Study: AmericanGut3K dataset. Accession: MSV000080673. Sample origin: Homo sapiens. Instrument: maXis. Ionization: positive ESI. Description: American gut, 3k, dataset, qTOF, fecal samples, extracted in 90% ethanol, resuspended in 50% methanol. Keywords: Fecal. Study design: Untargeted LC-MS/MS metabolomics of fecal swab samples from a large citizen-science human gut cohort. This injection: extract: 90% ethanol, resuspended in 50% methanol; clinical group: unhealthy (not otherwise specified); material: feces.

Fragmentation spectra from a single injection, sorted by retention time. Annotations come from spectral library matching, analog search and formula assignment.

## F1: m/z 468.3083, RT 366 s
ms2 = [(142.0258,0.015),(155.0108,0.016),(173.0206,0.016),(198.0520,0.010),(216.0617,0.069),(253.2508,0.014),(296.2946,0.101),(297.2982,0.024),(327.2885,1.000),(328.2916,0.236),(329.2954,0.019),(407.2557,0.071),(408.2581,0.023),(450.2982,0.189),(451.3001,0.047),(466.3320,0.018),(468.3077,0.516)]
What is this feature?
Level 3: LPE 17:0 | C22H46NO7P | [M+H]+.
Peak formulas, by exact mass: 216.0617 C5H15NO6P+ | 296.2946 C19H38NO+ | 327.2885 C20H39O3+ | 407.2557 C20H40O6P+ (C2H7NO lost) | 450.2982 C22H45NO6P+ (H2O lost) | 468.3077 C22H47NO7P+ (precursor)

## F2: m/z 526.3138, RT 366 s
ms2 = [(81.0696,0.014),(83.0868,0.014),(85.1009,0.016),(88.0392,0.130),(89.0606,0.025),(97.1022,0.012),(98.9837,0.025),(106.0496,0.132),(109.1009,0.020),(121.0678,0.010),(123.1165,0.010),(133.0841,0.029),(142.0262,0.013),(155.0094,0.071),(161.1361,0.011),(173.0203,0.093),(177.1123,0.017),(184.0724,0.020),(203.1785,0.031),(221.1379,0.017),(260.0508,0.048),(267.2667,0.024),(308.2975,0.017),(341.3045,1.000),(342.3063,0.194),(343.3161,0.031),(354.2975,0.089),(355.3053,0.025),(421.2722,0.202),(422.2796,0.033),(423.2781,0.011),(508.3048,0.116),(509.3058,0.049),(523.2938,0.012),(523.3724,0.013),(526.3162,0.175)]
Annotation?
C24H48NO9P, [M+H]+: LPS 18:0 or an isomer (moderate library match).
Peak formulas, by exact mass: 98.9837 H4O4P+ | 106.0496 C3H8NO3+ | 109.1009 C8H13+ | 155.0094 C3H8O5P+ | 173.0203 C3H10O6P+ | 177.1123 C8H17O4+ | 267.2667 C18H35O+ | 341.3045 C21H41O3+ | 354.2975 C21H40NO3+ | 421.2722 C21H42O6P+ | 526.3162 C24H49NO9P+ (precursor)

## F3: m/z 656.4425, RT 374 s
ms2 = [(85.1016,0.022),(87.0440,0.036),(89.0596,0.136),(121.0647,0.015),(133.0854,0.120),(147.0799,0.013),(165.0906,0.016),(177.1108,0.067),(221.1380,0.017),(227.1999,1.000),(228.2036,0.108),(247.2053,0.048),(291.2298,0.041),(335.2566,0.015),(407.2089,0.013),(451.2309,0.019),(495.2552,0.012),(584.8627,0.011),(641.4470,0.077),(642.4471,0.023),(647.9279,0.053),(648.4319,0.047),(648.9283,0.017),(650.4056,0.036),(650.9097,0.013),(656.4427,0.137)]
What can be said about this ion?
Not annotated.

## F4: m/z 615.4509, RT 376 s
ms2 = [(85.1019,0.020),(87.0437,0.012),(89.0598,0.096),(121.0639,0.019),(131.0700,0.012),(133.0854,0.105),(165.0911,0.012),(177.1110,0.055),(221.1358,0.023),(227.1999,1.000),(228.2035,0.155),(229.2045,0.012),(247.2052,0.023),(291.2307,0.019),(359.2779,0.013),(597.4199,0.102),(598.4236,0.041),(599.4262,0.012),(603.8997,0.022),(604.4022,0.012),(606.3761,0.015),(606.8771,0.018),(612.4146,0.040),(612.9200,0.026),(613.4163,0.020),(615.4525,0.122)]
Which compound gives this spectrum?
Unknown.

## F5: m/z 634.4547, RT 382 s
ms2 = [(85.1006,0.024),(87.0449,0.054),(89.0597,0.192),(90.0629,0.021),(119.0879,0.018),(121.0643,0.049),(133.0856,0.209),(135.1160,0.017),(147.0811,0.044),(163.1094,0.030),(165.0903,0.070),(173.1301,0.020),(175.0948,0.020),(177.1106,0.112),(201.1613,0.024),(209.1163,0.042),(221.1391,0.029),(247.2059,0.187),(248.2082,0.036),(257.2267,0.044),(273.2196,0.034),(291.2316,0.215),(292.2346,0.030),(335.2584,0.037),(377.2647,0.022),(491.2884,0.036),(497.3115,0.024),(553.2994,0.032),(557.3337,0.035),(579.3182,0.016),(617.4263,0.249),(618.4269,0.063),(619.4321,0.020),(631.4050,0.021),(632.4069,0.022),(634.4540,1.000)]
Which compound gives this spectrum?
Level 3: C33H60O10 | [M+NH4]+ | Nonoxynol-9 or isomer | CCCCCCCCCc1ccc(OCCOCCOCCOCCOCCOCCOCCOCCOCCO)cc1.
Peak formulas, by exact mass: 85.1006 C6H13+ | 89.0597 C4H9O2+ | 121.0643 C8H9O+ | 133.0856 C6H13O3+ | 165.0903 C10H13O2+ | 209.1163 C12H17O3+ | 247.2059 C17H27O+ | 273.2196 C19H29O+ | 291.2316 C19H31O2+ | 335.2584 C21H35O3+ | 617.4263 C33H61O10+ (NH3 lost) | 634.4540 C33H64NO10+ (precursor)

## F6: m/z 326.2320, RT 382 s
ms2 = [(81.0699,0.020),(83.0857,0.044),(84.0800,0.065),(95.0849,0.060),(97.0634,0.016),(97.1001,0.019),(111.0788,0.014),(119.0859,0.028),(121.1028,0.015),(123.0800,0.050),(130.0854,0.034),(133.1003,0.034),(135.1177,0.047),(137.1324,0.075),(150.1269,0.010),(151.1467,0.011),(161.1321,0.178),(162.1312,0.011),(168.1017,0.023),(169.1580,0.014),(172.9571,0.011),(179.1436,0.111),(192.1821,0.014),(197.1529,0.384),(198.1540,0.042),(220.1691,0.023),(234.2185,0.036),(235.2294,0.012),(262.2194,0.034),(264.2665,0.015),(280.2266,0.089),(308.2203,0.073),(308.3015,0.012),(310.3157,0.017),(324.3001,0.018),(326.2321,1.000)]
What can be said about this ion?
Ion C18H32NO4+, likely [M+H]+ of C18H31NO4; structure open.
Peak formulas, by exact mass: 81.0699 C6H9+ | 83.0857 C6H11+ | 84.0800 C5H10N+ | 95.0849 C7H11+ | 97.1001 C7H13+ | 119.0859 C9H11+ | 123.0800 C8H11O+ | 130.0854 C6H12NO2+ | 133.1003 C10H13+ | 137.1324 C10H17+ | 161.1321 C12H17+ | 168.1017 C9H14NO2+ | 197.1529 C12H21O2+ | 220.1691 C14H22NO+ | 280.2266 C17H30NO2+ (CH2O2 lost) | 308.2203 C18H30NO3+ (H2O lost) | 326.2321 C18H32NO4+ (precursor)

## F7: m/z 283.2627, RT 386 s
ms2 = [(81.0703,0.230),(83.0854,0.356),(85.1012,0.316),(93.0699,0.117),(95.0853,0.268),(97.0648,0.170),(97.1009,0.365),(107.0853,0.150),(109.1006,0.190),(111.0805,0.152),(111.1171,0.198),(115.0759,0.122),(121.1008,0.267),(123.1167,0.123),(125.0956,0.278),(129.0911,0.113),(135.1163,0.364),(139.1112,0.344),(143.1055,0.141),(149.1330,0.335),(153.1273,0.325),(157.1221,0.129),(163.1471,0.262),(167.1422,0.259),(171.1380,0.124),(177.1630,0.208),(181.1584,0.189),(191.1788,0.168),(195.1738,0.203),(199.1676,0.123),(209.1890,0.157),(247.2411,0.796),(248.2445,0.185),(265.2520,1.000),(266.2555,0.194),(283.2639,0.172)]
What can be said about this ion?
The ion is C18H35O2+.
Peak formulas, by exact mass: 81.0703 C6H9+ | 83.0854 C6H11+ | 85.1012 C6H13+ | 93.0699 C7H9+ | 95.0853 C7H11+ | 97.0648 C6H9O+ | 97.1009 C7H13+ | 107.0853 C8H11+ | 109.1006 C8H13+ | 111.0805 C7H11O+ | 111.1171 C8H15+ | 115.0759 C6H11O2+ | 121.1008 C9H13+ | 123.1167 C9H15+ | 125.0956 C8H13O+ | 129.0911 C7H13O2+ | 135.1163 C10H15+ | 139.1112 C9H15O+ | 143.1055 C8H15O2+ | 153.1273 C10H17O+ | 157.1221 C9H17O2+ | 167.1422 C11H19O+ | 171.1380 C10H19O2+ | 181.1584 C12H21O+ | 195.1738 C13H23O+ (C5H12O lost) | 209.1890 C14H25O+ (C4H10O lost) | 247.2411 C18H31+ (2 H2O lost) | 265.2520 C18H33O+ (H2O lost) | 283.2639 C18H35O2+ (precursor)

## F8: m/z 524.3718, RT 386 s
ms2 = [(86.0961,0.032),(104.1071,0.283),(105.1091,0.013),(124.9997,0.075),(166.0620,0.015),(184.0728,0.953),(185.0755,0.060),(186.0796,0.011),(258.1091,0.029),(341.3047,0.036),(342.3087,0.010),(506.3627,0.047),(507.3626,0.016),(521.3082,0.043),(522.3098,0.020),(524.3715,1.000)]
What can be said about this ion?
Fragments are those of a lysophosphatidylcholine. Mass fits LPC 18:0, C26H54NO7P, as [M+H]+. Branching and the place of the chain on the backbone are not determined.
Peak formulas, by exact mass: 104.1071 C5H14NO+ | 124.9997 C2H6O4P+ | 184.0728 C5H15NO4P+ | 524.3715 C26H55NO7P+ (precursor)

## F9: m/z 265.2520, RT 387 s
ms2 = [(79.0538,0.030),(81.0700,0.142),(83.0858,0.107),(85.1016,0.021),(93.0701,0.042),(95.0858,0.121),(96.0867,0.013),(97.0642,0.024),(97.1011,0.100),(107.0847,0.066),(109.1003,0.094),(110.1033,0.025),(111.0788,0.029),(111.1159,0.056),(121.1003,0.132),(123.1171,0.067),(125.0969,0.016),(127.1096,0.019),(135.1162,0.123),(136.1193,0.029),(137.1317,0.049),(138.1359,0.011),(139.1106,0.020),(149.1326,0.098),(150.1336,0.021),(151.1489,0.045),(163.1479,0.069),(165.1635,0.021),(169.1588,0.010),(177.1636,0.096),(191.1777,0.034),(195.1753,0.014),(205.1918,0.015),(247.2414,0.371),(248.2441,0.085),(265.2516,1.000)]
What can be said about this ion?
The ion is C18H33O+.
Peak formulas, by exact mass: 79.0538 C6H7+ | 81.0700 C6H9+ | 83.0858 C6H11+ | 85.1016 C6H13+ | 93.0701 C7H9+ | 95.0858 C7H11+ | 97.0642 C6H9O+ | 97.1011 C7H13+ | 107.0847 C8H11+ | 109.1003 C8H13+ | 111.1159 C8H15+ | 121.1003 C9H13+ | 123.1171 C9H15+ | 135.1162 C10H15+ | 137.1317 C10H17+ | 139.1106 C9H15O+ | 149.1326 C11H17+ | 163.1479 C12H19+ | 165.1635 C12H21+ | 177.1636 C13H21+ (C5H12O lost) | 247.2414 C18H31+ (H2O lost) | 265.2516 C18H33O+ (precursor)

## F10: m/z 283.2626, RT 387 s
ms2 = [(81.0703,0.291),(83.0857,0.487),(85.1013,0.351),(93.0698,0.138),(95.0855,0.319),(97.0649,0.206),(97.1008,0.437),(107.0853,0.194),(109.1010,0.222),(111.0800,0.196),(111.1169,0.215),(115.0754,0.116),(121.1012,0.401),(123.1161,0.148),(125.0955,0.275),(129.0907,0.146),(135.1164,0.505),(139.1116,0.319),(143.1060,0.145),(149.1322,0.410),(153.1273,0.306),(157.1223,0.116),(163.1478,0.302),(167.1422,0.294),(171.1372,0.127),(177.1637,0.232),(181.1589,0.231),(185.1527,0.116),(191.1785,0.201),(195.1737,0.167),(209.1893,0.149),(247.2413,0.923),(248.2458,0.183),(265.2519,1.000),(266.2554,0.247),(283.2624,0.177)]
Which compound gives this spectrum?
The ion is C18H35O2+.
Peak formulas, by exact mass: 81.0703 C6H9+ | 83.0857 C6H11+ | 85.1013 C6H13+ | 93.0698 C7H9+ | 95.0855 C7H11+ | 97.0649 C6H9O+ | 97.1008 C7H13+ | 107.0853 C8H11+ | 109.1010 C8H13+ | 111.0800 C7H11O+ | 111.1169 C8H15+ | 115.0754 C6H11O2+ | 121.1012 C9H13+ | 123.1161 C9H15+ | 125.0955 C8H13O+ | 129.0907 C7H13O2+ | 135.1164 C10H15+ | 139.1116 C9H15O+ | 143.1060 C8H15O2+ | 149.1322 C11H17+ | 153.1273 C10H17O+ | 157.1223 C9H17O2+ | 167.1422 C11H19O+ | 171.1372 C10H19O2+ | 181.1589 C12H21O+ | 185.1527 C11H21O2+ (C7H14 lost) | 195.1737 C13H23O+ (C5H12O lost) | 209.1893 C14H25O+ (C4H10O lost) | 247.2413 C18H31+ (2 H2O lost) | 265.2519 C18H33O+ (H2O lost) | 283.2624 C18H35O2+ (precursor)

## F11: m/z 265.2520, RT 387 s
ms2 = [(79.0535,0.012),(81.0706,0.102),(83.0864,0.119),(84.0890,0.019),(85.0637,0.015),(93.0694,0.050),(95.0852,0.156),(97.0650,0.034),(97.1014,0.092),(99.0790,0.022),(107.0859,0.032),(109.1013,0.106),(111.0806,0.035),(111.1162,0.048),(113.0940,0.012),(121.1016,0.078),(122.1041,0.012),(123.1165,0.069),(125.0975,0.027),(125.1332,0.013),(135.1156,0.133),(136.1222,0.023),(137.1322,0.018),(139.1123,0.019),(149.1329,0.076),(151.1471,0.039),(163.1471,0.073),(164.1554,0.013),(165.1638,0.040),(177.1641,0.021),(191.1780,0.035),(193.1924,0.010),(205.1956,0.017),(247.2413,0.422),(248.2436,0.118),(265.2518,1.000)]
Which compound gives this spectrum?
The ion is C18H33O+. Likely class: Fatty Acyls.
Peak formulas, by exact mass: 81.0706 C6H9+ | 93.0694 C7H9+ | 95.0852 C7H11+ | 97.0650 C6H9O+ | 97.1014 C7H13+ | 107.0859 C8H11+ | 109.1013 C8H13+ | 111.0806 C7H11O+ | 111.1162 C8H15+ | 121.1016 C9H13+ | 123.1165 C9H15+ | 135.1156 C10H15+ | 137.1322 C10H17+ | 139.1123 C9H15O+ | 149.1329 C11H17+ | 151.1471 C11H19+ | 163.1471 C12H19+ | 165.1638 C12H21+ | 177.1641 C13H21+ (C5H12O lost) | 191.1780 C14H23+ (C4H10O lost) | 247.2413 C18H31+ (H2O lost) | 265.2518 C18H33O+ (precursor)

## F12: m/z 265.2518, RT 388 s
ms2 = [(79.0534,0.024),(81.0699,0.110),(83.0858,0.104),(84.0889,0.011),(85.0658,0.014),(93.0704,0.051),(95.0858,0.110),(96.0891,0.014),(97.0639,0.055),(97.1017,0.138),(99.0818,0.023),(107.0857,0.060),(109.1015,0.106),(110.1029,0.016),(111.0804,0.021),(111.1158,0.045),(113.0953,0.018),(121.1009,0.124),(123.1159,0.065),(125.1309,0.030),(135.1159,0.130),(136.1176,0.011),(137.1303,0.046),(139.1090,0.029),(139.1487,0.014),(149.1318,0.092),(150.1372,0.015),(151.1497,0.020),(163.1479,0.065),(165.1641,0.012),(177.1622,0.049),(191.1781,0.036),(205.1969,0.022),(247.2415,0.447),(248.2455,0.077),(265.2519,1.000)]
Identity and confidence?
The ion is C18H33O+.
Peak formulas, by exact mass: 79.0534 C6H7+ | 81.0699 C6H9+ | 83.0858 C6H11+ | 93.0704 C7H9+ | 95.0858 C7H11+ | 97.0639 C6H9O+ | 97.1017 C7H13+ | 107.0857 C8H11+ | 109.1015 C8H13+ | 111.0804 C7H11O+ | 111.1158 C8H15+ | 113.0953 C7H13O+ | 121.1009 C9H13+ | 123.1159 C9H15+ | 135.1159 C10H15+ | 149.1318 C11H17+ | 163.1479 C12H19+ | 191.1781 C14H23+ (C4H10O lost) | 247.2415 C18H31+ (H2O lost) | 265.2519 C18H33O+ (precursor)

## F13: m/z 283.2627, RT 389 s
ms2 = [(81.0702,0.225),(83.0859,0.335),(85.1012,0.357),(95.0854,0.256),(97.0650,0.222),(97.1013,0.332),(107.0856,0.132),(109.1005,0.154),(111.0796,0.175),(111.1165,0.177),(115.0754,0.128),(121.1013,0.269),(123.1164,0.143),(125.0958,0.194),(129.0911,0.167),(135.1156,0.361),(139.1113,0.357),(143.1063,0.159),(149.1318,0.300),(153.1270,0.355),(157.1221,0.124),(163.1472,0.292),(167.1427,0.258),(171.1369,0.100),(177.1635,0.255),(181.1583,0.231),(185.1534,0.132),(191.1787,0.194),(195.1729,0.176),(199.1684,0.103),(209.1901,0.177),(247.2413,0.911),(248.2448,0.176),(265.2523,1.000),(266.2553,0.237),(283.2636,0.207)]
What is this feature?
The ion is C18H35O2+.
Peak formulas, by exact mass: 81.0702 C6H9+ | 83.0859 C6H11+ | 85.1012 C6H13+ | 95.0854 C7H11+ | 97.0650 C6H9O+ | 97.1013 C7H13+ | 107.0856 C8H11+ | 109.1005 C8H13+ | 111.0796 C7H11O+ | 111.1165 C8H15+ | 115.0754 C6H11O2+ | 121.1013 C9H13+ | 123.1164 C9H15+ | 125.0958 C8H13O+ | 129.0911 C7H13O2+ | 135.1156 C10H15+ | 139.1113 C9H15O+ | 143.1063 C8H15O2+ | 149.1318 C11H17+ | 153.1270 C10H17O+ | 157.1221 C9H17O2+ | 167.1427 C11H19O+ | 171.1369 C10H19O2+ | 181.1583 C12H21O+ | 185.1534 C11H21O2+ (C7H14 lost) | 195.1729 C13H23O+ (C5H12O lost) | 199.1684 C12H23O2+ (C6H12 lost) | 209.1901 C14H25O+ (C4H10O lost) | 247.2413 C18H31+ (2 H2O lost) | 265.2523 C18H33O+ (H2O lost) | 283.2636 C18H35O2+ (precursor)

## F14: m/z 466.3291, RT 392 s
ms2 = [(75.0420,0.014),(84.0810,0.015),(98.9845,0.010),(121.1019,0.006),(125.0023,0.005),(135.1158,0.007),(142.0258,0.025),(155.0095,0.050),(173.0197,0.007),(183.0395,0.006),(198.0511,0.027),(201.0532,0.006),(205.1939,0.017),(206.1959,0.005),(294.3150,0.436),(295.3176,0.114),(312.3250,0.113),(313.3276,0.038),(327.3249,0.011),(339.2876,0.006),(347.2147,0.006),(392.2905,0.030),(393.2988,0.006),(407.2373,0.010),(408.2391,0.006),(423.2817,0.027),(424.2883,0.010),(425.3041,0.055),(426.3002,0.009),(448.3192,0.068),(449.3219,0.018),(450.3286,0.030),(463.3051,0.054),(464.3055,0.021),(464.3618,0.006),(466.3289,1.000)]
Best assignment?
The ion is C23H49NO6P+.
Peak formulas, by exact mass: 142.0258 C2H9NO4P+ | 155.0095 C3H8O5P+ | 198.0511 C5H13NO5P+ | 294.3150 C20H40N+ | 312.3250 C20H42NO+ | 392.2905 C20H43NO4P+ (C3H6O2 lost) | 448.3192 C23H47NO5P+ (H2O lost) | 466.3289 C23H49NO6P+ (precursor)

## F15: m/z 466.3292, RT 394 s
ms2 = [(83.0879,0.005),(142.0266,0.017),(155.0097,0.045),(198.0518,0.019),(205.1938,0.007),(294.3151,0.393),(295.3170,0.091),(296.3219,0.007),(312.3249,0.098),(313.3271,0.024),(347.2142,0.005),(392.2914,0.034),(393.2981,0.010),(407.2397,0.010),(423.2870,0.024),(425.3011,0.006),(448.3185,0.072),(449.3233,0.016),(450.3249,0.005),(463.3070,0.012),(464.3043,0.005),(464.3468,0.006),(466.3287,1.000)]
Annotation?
The ion is C23H49NO6P+. Likely class: Glycerophospholipids.
Peak formulas, by exact mass: 142.0266 C2H9NO4P+ | 155.0097 C3H8O5P+ | 198.0518 C5H13NO5P+ | 294.3151 C20H40N+ | 312.3249 C20H42NO+ | 392.2914 C20H43NO4P+ (C3H6O2 lost) | 423.2870 C21H44O6P+ (C2H5N lost) | 448.3185 C23H47NO5P+ (H2O lost) | 466.3287 C23H49NO6P+ (precursor)

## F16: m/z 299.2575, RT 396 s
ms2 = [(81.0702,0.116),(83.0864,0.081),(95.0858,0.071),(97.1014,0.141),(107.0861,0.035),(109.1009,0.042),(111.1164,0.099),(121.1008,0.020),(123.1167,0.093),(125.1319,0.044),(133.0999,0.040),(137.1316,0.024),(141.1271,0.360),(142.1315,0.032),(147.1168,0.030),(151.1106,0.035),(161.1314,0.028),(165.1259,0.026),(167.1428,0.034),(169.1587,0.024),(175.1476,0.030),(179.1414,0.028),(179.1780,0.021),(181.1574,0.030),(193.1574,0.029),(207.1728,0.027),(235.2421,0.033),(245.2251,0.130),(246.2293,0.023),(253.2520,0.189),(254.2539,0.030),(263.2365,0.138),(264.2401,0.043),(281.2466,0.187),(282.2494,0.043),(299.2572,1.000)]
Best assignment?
The ion is C18H35O3+.
Peak formulas, by exact mass: 81.0702 C6H9+ | 95.0858 C7H11+ | 97.1014 C7H13+ | 107.0861 C8H11+ | 109.1009 C8H13+ | 111.1164 C8H15+ | 121.1008 C9H13+ | 123.1167 C9H15+ | 125.1319 C9H17+ | 133.0999 C10H13+ | 137.1316 C10H17+ | 141.1271 C9H17O+ | 147.1168 C11H15+ | 151.1106 C10H15O+ | 161.1314 C12H17+ | 167.1428 C11H19O+ | 169.1587 C11H21O+ | 179.1780 C13H23+ | 181.1574 C12H21O+ | 235.2421 C17H31+ (CH2O2 + H2O lost) | 245.2251 C18H29+ (3 H2O lost) | 253.2520 C17H33O+ (CH2O2 lost) | 263.2365 C18H31O+ (2 H2O lost) | 281.2466 C18H33O2+ (H2O lost) | 299.2572 C18H35O3+ (precursor)

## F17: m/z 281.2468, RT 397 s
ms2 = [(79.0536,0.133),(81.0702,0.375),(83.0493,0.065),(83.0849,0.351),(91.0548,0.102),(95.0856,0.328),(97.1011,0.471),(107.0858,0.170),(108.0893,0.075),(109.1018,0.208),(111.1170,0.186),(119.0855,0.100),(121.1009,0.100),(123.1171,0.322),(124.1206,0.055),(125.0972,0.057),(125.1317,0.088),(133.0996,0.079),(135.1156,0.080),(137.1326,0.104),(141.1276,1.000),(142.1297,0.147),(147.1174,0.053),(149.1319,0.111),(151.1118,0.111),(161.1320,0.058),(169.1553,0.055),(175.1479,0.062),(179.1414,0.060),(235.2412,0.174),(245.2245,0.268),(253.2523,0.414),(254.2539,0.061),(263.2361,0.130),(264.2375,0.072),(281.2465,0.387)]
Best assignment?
The ion is C18H33O2+.
Peak formulas, by exact mass: 79.0536 C6H7+ | 81.0702 C6H9+ | 83.0493 C5H7O+ | 83.0849 C6H11+ | 91.0548 C7H7+ | 95.0856 C7H11+ | 97.1011 C7H13+ | 107.0858 C8H11+ | 109.1018 C8H13+ | 111.1170 C8H15+ | 119.0855 C9H11+ | 121.1009 C9H13+ | 123.1171 C9H15+ | 125.1317 C9H17+ | 135.1156 C10H15+ | 137.1326 C10H17+ | 141.1276 C9H17O+ | 149.1319 C11H17+ | 151.1118 C10H15O+ | 235.2412 C17H31+ (CH2O2 lost) | 245.2245 C18H29+ (2 H2O lost) | 253.2523 C17H33O+ (CO lost) | 263.2361 C18H31O+ (H2O lost) | 281.2465 C18H33O2+ (precursor)

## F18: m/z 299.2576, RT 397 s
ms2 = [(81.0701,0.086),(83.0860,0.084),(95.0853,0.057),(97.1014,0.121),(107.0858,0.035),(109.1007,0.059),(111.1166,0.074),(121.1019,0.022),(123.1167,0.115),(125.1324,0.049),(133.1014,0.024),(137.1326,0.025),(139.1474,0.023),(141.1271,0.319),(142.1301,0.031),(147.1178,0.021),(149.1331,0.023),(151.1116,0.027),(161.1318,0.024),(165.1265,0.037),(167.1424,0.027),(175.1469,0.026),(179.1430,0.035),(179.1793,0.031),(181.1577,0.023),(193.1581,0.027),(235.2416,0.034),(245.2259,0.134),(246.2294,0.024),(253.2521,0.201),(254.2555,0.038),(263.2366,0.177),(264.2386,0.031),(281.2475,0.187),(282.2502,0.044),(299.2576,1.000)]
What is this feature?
The ion is C18H35O3+.
Peak formulas, by exact mass: 81.0701 C6H9+ | 83.0860 C6H11+ | 95.0853 C7H11+ | 97.1014 C7H13+ | 107.0858 C8H11+ | 109.1007 C8H13+ | 111.1166 C8H15+ | 123.1167 C9H15+ | 125.1324 C9H17+ | 133.1014 C10H13+ | 137.1326 C10H17+ | 139.1474 C10H19+ | 141.1271 C9H17O+ | 151.1116 C10H15O+ | 161.1318 C12H17+ | 167.1424 C11H19O+ | 179.1793 C13H23+ | 181.1577 C12H21O+ | 235.2416 C17H31+ (CH2O2 + H2O lost) | 245.2259 C18H29+ (3 H2O lost) | 253.2521 C17H33O+ (CH2O2 lost) | 263.2366 C18H31O+ (2 H2O lost) | 281.2475 C18H33O2+ (H2O lost) | 299.2576 C18H35O3+ (precursor)
